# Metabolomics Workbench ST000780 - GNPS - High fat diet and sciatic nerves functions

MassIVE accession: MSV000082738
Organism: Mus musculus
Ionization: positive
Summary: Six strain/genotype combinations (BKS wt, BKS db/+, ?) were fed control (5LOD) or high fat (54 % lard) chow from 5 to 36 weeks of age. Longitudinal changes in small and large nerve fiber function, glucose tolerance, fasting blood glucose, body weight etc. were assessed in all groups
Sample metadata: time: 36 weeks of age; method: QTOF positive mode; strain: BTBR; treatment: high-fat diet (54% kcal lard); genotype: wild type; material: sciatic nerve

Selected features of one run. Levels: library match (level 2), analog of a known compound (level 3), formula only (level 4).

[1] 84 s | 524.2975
> (88.0397,4%) "C3H6NO2+"
> (265.2512,7%)
> (339.2897,96%) "C21H39O3+"
> (352.2868,9%) "C21H38NO3+"
> (419.2526,13%)
> (481.2441,8%)
> (506.2921,24%) "C24H45NO8P+"
> (524.3008,100%) "precursor"
Assignment: Level 3: C24H46NO9P | [M+H]+ | LPS 18:1 or isomer.

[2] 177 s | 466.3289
> (294.3153,59%) "C20H40N+"
> (312.3257,30%) "C20H42NO+"
> (392.2917,7%) "C20H43NO4P+"
> (423.2866,3%) "C21H44O6P+"
> (448.3172,23%) "C23H47NO5P+"
> (466.3273,100%) "precursor"
Assignment: Likely formula C23H48NO6P ([M+H]+, ion C23H49NO6P+). Class: Glycerophospholipids.

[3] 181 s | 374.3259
> (81.0702,5%) "C6H9+"
> (83.0869,4%) "C6H11+"
> (95.0863,6%) "C7H11+"
> (121.1012,10%) "C9H13+"
> (135.1170,10%) "C10H15+"
> (149.1326,6%) "C11H17+"
> (247.2427,33%) "C18H31+"
> (265.2527,79%) "C18H33O+"
> (283.2643,11%) "C18H35O2+"
> (339.2895,95%) "C21H39O3+"
> (357.3000,100%) "C21H41O4+"
> (374.3269,20%) "precursor"
Assignment: [M+NH4]+ of MG 18:1, C21H40O4.

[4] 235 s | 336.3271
> (55.0567,3%)
> (69.0721,4%)
> (81.0713,5%) "C6H9+"
> (83.0870,4%)
> (95.0867,6%) "C7H11+"
> (97.1019,3%) "C7H13+"
> (109.1023,5%) "C8H13+"
> (116.9701,3%)
> (121.1032,4%)
> (123.1183,4%) "C9H15+"
> (135.1168,4%) "C10H15+"
> (137.1328,3%) "C10H17+"
> (161.1336,4%) "C12H17+"
> (195.0365,6%)
> (237.0828,7%)
> (301.2884,18%) "C22H37+"
> (319.3004,66%) "C22H39O+"
> (336.3269,100%) "precursor"
Assignment: The ion is C22H42NO+.

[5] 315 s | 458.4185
> (98.0980,1%)
> (156.1389,4%) "C9H18NO+"
> (174.1494,13%) "C9H20NO2+"
> (325.3108,14%) "C21H41O2+"
> (440.4057,1%)
> (458.4205,100%) "precursor"
Assignment: Likely formula C27H55NO4 ([M+H]+, ion C27H56NO4+).
Structure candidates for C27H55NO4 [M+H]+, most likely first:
- CCCCCCCCCCCCCCCCCC(=O)OC(C)CN(CC(C)O)CC(C)O (in silico) (0.10)
- not listed (0.90)

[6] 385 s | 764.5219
> (579.5332,11%) "C37H71O4+"
> (623.5020,100%)
> (764.5214,61%) "precursor"
Assignment: phosphatidylethanolamine; PE 38:6; C43H74NO8P; [M+H]+.

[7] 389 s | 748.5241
> (184.0735,6%) "C5H15NO4P+"
> (359.2589,3%) "C23H35O3+"
> (361.2745,31%) "C23H37O3+"
> (388.2621,19%)
> (390.2775,2%)
> (484.2827,3%) "C25H43NO6P+"
> (563.5394,2%) "C37H71O3+"
> (605.5422,1%)
> (607.5071,16%)
> (730.5135,1%) "C43H73NO6P+"
> (748.5276,100%) "precursor"
Assignment: The ion is C43H75NO7P+.

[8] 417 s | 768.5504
> (184.0732,14%) "C5H15NO4P+"
> (627.5326,100%) "C41H71O4+"
> (760.5823,13%)
Assignment: The ion is C43H79NO8P+. Class: Glycerophospholipids.

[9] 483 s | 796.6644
> (252.2685,3%) "C17H34N+"
> (264.2694,19%) "C18H34N+"
> (282.2794,2%) "C18H36NO+"
> (370.3685,2%) "C23H48NO2+"
> (604.6001,7%) "C40H78NO2+"
> (616.6009,43%) "C41H78NO2+"
> (618.6168,8%) "C41H80NO2+"
> (634.6118,16%) "C41H80NO3+"
> (796.6608,100%) "precursor"
Assignment: hexosylceramide; HexCer 18:1;O2/23:1; C47H89NO8; [M+H]+.

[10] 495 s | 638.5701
> (337.2745,37%) "C21H37O3+"
> (339.2900,14%) "C21H39O3+"
> (341.3057,44%) "C21H41O3+"
> (603.5343,100%) "C39H71O4+"
> (621.5437,6%) "C39H73O5+"
> (638.5721,34%) "precursor"
Assignment: Fragments are those of a diacylglycerol. Mass fits DG 36:2, C39H72O5, as [M+NH4]+.

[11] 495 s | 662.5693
> (203.1797,7%) "C15H23+"
> (269.2269,12%) "C20H29+"
> (287.2386,19%) "C20H31O+"
> (341.3059,100%) "C21H41O3+"
> (361.2748,21%) "C23H37O3+"
> (627.5331,27%) "C41H71O4+"
> (645.5454,39%) "C41H73O5+"
> (662.5720,66%) "precursor"
Assignment: Level 3: DG 18:0_20:4 | C41H72O5 | [M+NH4]+.

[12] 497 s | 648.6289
> (252.2684,11%) "C17H34N+"
> (264.2688,46%) "C18H34N+"
> (282.2794,8%) "C18H36NO+"
> (384.3842,3%) "C24H50NO2+"
> (618.6164,14%) "C41H80NO2+"
> (630.6167,43%) "C42H80NO2+"
> (648.6260,100%) "precursor"
Assignment: [M+H]+ of Cer 18:1;O2/24:1, C42H81NO3 (rule-based lipid annotation).

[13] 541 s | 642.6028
> (267.2694,6%) "C18H35O+"
> (341.3049,47%) "C21H41O3+"
> (605.6231,5%)
> (607.5621,100%)
> (608.6010,7%)
> (608.9710,6%)
> (609.1795,10%)
> (609.3719,9%)
> (609.5550,7%)
> (625.5747,6%) "C39H77O5+"
> (642.5998,8%) "precursor"
Assignment: Lipid: DG 18:0_18:0 (C39H76O5, [M+NH4]+).

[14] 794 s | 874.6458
> (575.5026,13%) "C37H67O4+"
> (577.5192,7%) "C37H69O4+"
> (601.5187,9%) "C39H69O4+"
> (603.5335,4%) "C39H71O4+"
> (689.6428,100%)
> (874.6503,70%) "precursor"
Assignment: [M+H]+ of PS 42:1, C48H92NO10P (rule-based lipid annotation).

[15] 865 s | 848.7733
> (549.4875,22%) "C35H65O4+"
> (551.5005,10%)
> (575.5035,40%) "C37H67O4+"
> (577.5192,22%) "C37H69O4+"
> (603.5353,4%) "C39H71O4+"
> (661.6125,5%) "C43H81O4+"
> (662.6147,7%)
> (663.6183,42%)
> (848.7665,100%) "precursor"
Assignment: The ion is C53H102NO6+.

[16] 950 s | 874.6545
> (575.5024,7%) "C37H67O4+"
> (689.6417,100%)
> (874.6497,69%) "precursor"
Assignment: phosphatidylserine; PS 42:1; C48H92NO10P; [M+H]+. Sum composition; the individual chains are not resolved.

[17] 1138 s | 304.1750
> (69.0351,7%)
> (113.0601,100%) "C6H9O2+"
> (287.1488,14%) "C14H23O6+"
> (304.1758,17%) "precursor"
Assignment: The ion is C14H26NO6+.

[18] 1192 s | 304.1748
> (69.0356,7%)
> (113.0605,100%) "C6H9O2+"
> (287.1503,15%) "C14H23O6+"
> (304.1758,17%) "precursor"
Assignment: The ion is C14H26NO6+. Class: Carboxylic acids and derivatives.
